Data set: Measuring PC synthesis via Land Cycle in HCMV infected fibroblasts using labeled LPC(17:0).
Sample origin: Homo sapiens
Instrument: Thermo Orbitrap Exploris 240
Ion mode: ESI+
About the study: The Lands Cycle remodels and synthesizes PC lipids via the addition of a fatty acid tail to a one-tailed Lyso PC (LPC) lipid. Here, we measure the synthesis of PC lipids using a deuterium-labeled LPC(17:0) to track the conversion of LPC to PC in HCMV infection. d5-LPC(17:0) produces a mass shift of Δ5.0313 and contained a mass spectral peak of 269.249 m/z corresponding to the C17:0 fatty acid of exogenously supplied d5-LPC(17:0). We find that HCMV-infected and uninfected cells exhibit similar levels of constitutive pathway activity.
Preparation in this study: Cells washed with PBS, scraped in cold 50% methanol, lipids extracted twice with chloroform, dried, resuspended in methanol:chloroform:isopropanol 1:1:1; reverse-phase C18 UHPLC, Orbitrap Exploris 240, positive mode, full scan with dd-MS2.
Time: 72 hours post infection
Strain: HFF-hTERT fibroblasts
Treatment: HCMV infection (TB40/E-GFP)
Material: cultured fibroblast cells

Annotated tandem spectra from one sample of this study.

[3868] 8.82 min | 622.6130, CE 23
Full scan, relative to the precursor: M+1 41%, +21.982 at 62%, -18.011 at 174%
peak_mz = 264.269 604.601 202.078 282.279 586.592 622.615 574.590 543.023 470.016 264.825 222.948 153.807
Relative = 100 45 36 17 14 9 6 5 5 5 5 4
ann = [C18H34N+] [C40H78NO2+] - [C18H36NO+] [C40H76NO+] [precursor] [C39H76NO+] - - - - -
Call: Head-group and chain ions give ceramide: Cer 18:1;O2/22:0, C40H79NO3, [M+H]+.

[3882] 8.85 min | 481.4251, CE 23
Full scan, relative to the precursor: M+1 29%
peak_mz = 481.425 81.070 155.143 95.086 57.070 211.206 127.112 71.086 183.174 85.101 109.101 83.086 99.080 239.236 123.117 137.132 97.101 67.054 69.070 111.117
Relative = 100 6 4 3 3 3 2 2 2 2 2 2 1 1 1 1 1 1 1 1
ann = [precursor] [C6H9+] [C10H19O+] [C7H11+] [C4H9+] [C14H27O+] [C8H15O+] [C5H11+] [C12H23O+] [C6H13+] [C8H13+] [C6H11+] [C6H11O+] [C16H31O+] [C9H15+] [C10H17+] [C7H13+] [C5H7+] [C5H9+] [C8H15+]
Call: Best ion formula, uncertain: C30H57O4+.

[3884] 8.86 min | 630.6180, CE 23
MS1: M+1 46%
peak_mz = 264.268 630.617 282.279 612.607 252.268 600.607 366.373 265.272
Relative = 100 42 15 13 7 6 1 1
ann = [C18H34N+] [precursor] [C18H36NO+] [C42H78NO+] [C17H34N+] [C41H78NO+] - -
Call: The ion is C42H80NO2+.

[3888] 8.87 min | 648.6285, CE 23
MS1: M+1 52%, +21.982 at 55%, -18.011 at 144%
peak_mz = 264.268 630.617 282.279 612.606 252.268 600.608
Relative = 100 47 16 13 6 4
ann = [C18H34N+] [C42H80NO2+] [C18H36NO+] [C42H78NO+] [C17H34N+] [C41H78NO+]
Call: Fragments are those of a ceramide. Mass fits Cer 18:1;O2/24:1, C42H81NO3, as [M+H]+.

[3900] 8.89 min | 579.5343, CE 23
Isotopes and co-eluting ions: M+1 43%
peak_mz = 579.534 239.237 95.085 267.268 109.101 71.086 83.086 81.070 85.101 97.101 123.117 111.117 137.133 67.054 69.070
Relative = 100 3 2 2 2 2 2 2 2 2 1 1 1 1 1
ann = [precursor] [C16H31O+] [C7H11+] [C18H35O+] [C8H13+] [C5H11+] [C6H11+] [C6H9+] [C6H13+] [C7H13+] [C9H15+] [C8H15+] [C10H17+] [C5H7+] [C5H9+]
Call: C37H71O4+; most likely C37H72O5 as [M+H-H2O]+. No structure assigned.

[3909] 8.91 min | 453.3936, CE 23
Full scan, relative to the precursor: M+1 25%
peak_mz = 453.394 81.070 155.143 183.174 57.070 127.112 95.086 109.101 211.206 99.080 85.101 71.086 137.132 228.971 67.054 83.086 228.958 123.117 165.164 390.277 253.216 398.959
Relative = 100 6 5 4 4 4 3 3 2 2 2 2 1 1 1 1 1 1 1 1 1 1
ann = [precursor] [C6H9+] [C10H19O+] [C12H23O+] [C4H9+] [C8H15O+] [C7H11+] [C8H13+] [C14H27O+] [C6H11O+] [C6H13+] [C5H11+] [C10H17+] - [C5H7+] [C6H11+] - [C9H15+] [C12H21+] - [C16H29O2+] -
Call: The ion is C28H53O4+. May be an in-source fragment.

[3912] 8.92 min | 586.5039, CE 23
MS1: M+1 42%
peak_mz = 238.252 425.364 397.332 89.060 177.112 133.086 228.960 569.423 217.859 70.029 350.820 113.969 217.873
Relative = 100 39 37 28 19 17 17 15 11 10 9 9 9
ann = [C16H32N+] [C26H49O4+] [C24H45O4+] - - - - - - - - - -
Call: The ion is C34H68NO6+.

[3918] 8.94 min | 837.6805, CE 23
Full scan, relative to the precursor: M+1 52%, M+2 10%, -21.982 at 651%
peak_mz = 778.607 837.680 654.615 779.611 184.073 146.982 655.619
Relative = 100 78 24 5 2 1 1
ann = [C44H86NNaO6P+] [precursor] [C42H81NNaO2+] - - - -
Call: C47H95N2NaO6P+; most likely C47H95N2O6P as [M+Na]+. No structure assigned.

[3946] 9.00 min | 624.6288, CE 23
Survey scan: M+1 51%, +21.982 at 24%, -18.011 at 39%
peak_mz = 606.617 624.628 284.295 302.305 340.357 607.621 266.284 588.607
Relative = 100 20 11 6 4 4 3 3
ann = [C40H80NO2+] [precursor] [C18H38NO+] [C18H40NO2+] [C22H46NO+] - [C18H36N+] [C40H78NO+]
Call: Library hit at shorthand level: Cer 40:0;O2 | C40H81NO3 | [M+H]+.

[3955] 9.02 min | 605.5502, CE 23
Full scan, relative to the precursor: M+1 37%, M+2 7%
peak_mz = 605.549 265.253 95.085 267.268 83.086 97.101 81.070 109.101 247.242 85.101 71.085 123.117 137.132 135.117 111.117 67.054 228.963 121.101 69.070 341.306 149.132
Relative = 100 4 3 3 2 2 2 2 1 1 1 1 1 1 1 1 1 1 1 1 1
ann = [precursor] [C18H33O+] [C7H11+] [C18H35O+] [C6H11+] [C7H13+] [C6H9+] [C8H13+] [C18H31+] [C6H13+] [C5H11+] [C9H15+] [C10H17+] [C10H15+] [C8H15+] [C5H7+] - [C9H13+] [C5H9+] - [C11H17+]
Call: C39H73O4+; most likely C39H74O5 as [M+H-H2O]+. No structure assigned.

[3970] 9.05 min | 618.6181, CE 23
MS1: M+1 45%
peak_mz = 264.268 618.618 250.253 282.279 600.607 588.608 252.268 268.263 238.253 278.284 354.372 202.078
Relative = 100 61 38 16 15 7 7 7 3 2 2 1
ann = [C18H34N+] [precursor] [C17H32N+] [C18H36NO+] [C41H78NO+] [C40H78NO+] [C17H34N+] [C17H34NO+] - - - -
Call: The ion is C41H80NO2+. Class: Sphingolipids.

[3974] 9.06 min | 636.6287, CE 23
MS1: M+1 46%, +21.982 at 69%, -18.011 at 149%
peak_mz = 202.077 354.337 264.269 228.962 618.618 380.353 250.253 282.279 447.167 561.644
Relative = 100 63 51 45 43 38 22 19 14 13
ann = - [C22H44NO2+] [C18H34N+] - [C41H80NO2+] [C24H46NO2+] [C17H32N+] [C18H36NO+] - -
Call: Fragments are those of a ceramide. Mass fits Cer 41:1;O2, C41H81NO3, as [M+H]+. Only the total of carbons and double bonds is known.

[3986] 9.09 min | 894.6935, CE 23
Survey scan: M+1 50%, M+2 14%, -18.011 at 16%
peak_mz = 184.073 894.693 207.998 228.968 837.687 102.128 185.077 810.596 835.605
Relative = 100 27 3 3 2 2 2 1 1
ann = [C5H15NO4P+] [precursor] - - - - - - -
Call: phosphatidylcholine; PC 44:4; C52H96NO8P; [M+H]+.

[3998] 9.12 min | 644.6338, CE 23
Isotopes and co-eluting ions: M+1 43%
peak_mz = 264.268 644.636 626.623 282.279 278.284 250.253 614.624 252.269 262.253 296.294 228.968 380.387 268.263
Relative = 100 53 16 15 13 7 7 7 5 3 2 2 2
ann = [C18H34N+] [precursor] [C43H80NO+] [C18H36NO+] [C19H36N+] [C17H32N+] [C42H80NO+] [C17H34N+] [C18H32N+] - - - -
Call: Head-group and chain ions give ceramide: Cer 18:1;O2/25:1, C43H83NO3, [M+H-H2O]+.

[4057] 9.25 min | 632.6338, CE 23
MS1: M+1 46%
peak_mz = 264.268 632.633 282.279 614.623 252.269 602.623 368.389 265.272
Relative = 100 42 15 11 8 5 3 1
ann = [C18H34N+] [precursor] [C18H36NO+] [C42H80NO+] [C17H34N+] [C41H80NO+] - -
Call: The ion is C42H82NO2+.

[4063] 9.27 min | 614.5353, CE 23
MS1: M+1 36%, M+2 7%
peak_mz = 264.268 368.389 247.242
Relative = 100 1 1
ann = [C18H34N+] - -
Call: The ion is C36H72NO6+.

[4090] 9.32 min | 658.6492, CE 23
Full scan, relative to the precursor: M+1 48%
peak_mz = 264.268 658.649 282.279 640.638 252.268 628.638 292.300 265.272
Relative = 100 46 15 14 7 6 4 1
ann = [C18H34N+] [precursor] [C18H36NO+] [C44H82NO+] [C17H34N+] [C43H82NO+] - -
Call: Lipid: Cer 18:1;O2/26:1 (C44H85NO3, [M+H-H2O]+).

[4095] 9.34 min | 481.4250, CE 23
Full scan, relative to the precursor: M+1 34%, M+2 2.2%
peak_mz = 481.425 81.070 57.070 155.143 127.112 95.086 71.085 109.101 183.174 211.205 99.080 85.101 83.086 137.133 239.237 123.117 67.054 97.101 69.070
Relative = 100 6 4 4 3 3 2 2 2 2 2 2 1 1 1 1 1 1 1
ann = [precursor] [C6H9+] [C4H9+] [C10H19O+] [C8H15O+] [C7H11+] [C5H11+] [C8H13+] [C12H23O+] [C14H27O+] [C6H11O+] [C6H13+] [C6H11+] [C10H17+] [C16H31O+] [C9H15+] [C5H7+] [C7H13+] [C5H9+]
Call: The ion is C30H57O4+. May be an in-source fragment.

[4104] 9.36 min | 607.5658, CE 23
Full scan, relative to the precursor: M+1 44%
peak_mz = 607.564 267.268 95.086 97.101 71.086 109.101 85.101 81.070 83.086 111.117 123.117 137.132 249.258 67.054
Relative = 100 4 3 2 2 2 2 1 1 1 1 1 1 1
ann = [precursor] [C18H35O+] [C7H11+] [C7H13+] [C5H11+] [C8H13+] [C6H13+] [C6H9+] [C6H11+] [C8H15+] [C9H15+] [C10H17+] [C18H33+] [C5H7+]
Call: The ion is C39H75O4+.

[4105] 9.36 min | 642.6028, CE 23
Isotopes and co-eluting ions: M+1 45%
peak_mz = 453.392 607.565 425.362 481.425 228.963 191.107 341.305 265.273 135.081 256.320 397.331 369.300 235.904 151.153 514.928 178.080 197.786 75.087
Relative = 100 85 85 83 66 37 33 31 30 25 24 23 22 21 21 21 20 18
ann = - [C39H75O4+] - - - [C12H15O2+] [C21H41O3+] - [C9H11O+] - - - - - - - - -
Call: [M+NH4]+ of DG 18:0_18:0, C39H76O5 (rule-based lipid annotation).

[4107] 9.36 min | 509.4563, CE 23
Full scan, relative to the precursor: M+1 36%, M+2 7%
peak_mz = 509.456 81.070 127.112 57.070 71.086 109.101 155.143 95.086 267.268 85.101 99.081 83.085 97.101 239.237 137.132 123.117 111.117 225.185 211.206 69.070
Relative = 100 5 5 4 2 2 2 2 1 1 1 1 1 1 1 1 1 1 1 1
ann = [precursor] [C6H9+] [C8H15O+] [C4H9+] [C5H11+] [C8H13+] [C10H19O+] [C7H11+] [C18H35O+] [C6H13+] [C6H11O+] [C6H11+] [C7H13+] [C16H31O+] [C10H17+] [C9H15+] [C8H15+] [C14H25O2+] [C14H27O+] [C5H9+]
Call: The ion is C32H61O4+.

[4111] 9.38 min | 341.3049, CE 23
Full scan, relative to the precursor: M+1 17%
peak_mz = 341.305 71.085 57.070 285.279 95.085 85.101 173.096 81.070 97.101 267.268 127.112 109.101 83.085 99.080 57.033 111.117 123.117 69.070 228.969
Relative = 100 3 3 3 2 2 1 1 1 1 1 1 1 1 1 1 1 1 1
ann = [precursor] [C5H11+] [C4H9+] [C18H37O2+] [C7H11+] [C6H13+] - [C6H9+] [C7H13+] [C18H35O+] [C8H15O+] [C8H13+] [C6H11+] [C6H11O+] [C3H5O+] [C8H15+] [C9H15+] [C5H9+] -
Call: The ion is C21H41O3+. Class: Glycerolipids.
